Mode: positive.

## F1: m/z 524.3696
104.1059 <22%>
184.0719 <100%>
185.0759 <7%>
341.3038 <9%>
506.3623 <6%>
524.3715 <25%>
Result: Lipid: LPC 18:0 (C26H54NO7P, [M+H]+). Branching and the place of the chain on the backbone are not determined. Elutes at 7.0 min.
Peak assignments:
104.1059 C5H14NO+
184.0719 C5H15NO4P+
341.3038 C21H41O3+
524.3715 C26H55NO7P+ (precursor)

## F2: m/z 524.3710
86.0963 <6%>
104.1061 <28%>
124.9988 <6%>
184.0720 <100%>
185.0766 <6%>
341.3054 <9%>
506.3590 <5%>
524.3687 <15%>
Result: Lipid: LPC 18:0 (C26H54NO7P, [M+H]+). Elutes at 7.1 min.
Peak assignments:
86.0963 C5H12N+
104.1061 C5H14NO+
124.9988 C2H6O4P+
184.0720 C5H15NO4P+
524.3687 C26H55NO7P+ (precursor)

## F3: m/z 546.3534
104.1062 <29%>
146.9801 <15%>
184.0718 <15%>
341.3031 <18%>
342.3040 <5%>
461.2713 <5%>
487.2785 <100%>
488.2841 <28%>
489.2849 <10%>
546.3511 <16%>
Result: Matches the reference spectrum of LPC 18:0: C26H54NO7P, ion [M+Na]+. (lysophosphatidylcholine). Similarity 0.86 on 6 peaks. Elutes at 7.1 min.
Peak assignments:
104.1062 C5H14NO+
146.9801 C2H5NaO4P+
341.3031 C21H41O3+
546.3511 C26H54NNaO7P+ (precursor)

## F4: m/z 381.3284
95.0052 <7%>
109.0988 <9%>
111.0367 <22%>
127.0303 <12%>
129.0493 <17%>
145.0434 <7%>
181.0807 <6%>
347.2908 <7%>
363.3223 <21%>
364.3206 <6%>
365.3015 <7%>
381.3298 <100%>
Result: Not annotated. Elutes at 8.2 min.

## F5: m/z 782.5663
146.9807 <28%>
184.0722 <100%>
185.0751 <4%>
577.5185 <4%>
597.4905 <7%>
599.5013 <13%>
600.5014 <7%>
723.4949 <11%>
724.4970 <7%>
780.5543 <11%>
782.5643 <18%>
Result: Ion formula C42H82NNaO8P+; adduct and structure open. Likely class: Glycerophospholipids. (p = 0.97). Elutes at 8.5 min.
Peak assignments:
146.9807 C2H5NaO4P+
600.5014 C33H72NNaO4P+
782.5643 C42H82NNaO8P+ (precursor)

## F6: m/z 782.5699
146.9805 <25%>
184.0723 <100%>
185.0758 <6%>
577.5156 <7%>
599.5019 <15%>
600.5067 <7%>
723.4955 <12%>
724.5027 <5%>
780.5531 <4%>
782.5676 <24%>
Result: Ion formula C42H82NNaO8P+; adduct and structure open. Likely class: Glycerophospholipids. (p = 0.97). Elutes at 8.9 min.
Peak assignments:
146.9805 C2H5NaO4P+
577.5156 C37H69O4+
782.5676 C42H82NNaO8P+ (precursor)

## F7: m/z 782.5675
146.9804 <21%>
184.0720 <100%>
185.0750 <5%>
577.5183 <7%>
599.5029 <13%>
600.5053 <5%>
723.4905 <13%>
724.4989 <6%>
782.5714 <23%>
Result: Ion formula C42H82NNaO8P+; adduct and structure open. Likely class: Glycerophospholipids. (p = 0.97). Elutes at 8.9 min.
Peak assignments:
146.9804 C2H5NaO4P+
723.4905 C39H73NaO8P+ loss of C3H9N

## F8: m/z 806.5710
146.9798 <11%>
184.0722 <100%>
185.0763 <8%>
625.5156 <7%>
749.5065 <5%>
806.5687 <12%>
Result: Likely formula C46H80NO8P ([M+H]+, ion C46H81NO8P+). Likely class: Glycerophospholipids. (p = 0.92). Elutes at 9.1 min.
Peak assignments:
184.0722 C5H15NO4P+
625.5156 C41H69O4+
749.5065 C43H74O8P+ loss of C3H7N
806.5687 C46H81NO8P+ (precursor)

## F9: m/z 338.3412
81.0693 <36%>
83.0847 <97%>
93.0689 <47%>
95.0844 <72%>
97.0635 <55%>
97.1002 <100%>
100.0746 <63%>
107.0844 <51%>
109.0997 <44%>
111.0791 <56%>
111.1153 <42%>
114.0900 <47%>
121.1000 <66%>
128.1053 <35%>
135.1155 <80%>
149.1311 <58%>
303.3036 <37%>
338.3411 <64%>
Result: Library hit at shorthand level: FA 22:1 amide | C22H43NO | [M+H]+. Compound class: fatty acid amide. Elutes at 9.2 min.
Peak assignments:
81.0693 C6H9+
83.0847 C6H11+
93.0689 C7H9+
95.0844 C7H11+
97.0635 C6H9O+
97.1002 C7H13+
100.0746 C5H10NO+
107.0844 C8H11+
109.0997 C8H13+
111.0791 C7H11O+
111.1153 C8H15+
114.0900 C6H12NO+
121.1000 C9H13+
128.1053 C7H14NO+
135.1155 C10H15+
149.1311 C11H17+
338.3411 C22H44NO+ (precursor)

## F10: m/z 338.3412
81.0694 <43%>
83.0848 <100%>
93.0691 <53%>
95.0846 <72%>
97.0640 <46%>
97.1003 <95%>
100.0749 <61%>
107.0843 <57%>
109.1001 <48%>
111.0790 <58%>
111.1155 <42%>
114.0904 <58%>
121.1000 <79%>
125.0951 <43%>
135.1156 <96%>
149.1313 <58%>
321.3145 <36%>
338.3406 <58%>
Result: Ion formula C22H44NO+; adduct and structure open. Likely class: Fatty Acyls. (p = 1.00). Elutes at 9.2 min.
Peak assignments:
81.0694 C6H9+
83.0848 C6H11+
93.0691 C7H9+
95.0846 C7H11+
97.0640 C6H9O+
97.1003 C7H13+
100.0749 C5H10NO+
107.0843 C8H11+
109.1001 C8H13+
111.0790 C7H11O+
111.1155 C8H15+
114.0904 C6H12NO+
121.1000 C9H13+
125.0951 C8H13O+
135.1156 C10H15+
149.1313 C11H17+
338.3406 C22H44NO+ (precursor)

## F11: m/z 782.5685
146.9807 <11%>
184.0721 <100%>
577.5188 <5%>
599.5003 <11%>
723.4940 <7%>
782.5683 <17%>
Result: Ion formula C42H82NNaO8P+; adduct and structure open. Likely class: Glycerophospholipids. (p = 0.97). Elutes at 9.5 min.
Peak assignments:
146.9807 C2H5NaO4P+
599.5003 C39H67O4+
782.5683 C42H82NNaO8P+ (precursor)

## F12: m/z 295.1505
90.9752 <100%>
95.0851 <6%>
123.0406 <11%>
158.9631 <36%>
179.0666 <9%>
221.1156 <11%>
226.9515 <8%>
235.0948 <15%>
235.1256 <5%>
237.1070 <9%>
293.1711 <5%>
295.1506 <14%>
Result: No annotation. Elutes at 10.1 min.

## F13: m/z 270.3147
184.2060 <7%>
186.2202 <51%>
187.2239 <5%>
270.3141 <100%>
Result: Ion formula C18H40N+; adduct and structure open. Likely class: Organonitrogen compounds. (p = 1.00). Elutes at 11.7 min.
Peak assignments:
186.2202 C12H28N+ loss of C6H12
270.3141 C18H40N+ (precursor)

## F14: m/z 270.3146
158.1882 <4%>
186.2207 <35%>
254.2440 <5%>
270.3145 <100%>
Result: Ion formula C18H40N+; adduct and structure open. Likely class: Organonitrogen compounds. (p = 1.00). Elutes at 11.7 min.
Peak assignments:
158.1882 C10H24N+
186.2207 C12H28N+ loss of C6H12
270.3145 C18H40N+ (precursor)

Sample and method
Organism or sample type: Mus musculus
MS platform: maXis
Preparation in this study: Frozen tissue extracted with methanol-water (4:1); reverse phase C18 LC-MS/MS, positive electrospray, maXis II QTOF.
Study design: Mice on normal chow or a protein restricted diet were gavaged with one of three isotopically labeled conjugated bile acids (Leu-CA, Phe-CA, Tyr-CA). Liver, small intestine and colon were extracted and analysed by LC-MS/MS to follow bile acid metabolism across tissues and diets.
Sample metadata: treatment: gavage of labeled Tyr-CA; medium: protein restricted; extract: methanol-water (4:1); material: colon; method: C18 reverse phase, ESI positive, maXis II; latitude and longitude as deposited: 32.88 N, 117.23 W; sex: female
Data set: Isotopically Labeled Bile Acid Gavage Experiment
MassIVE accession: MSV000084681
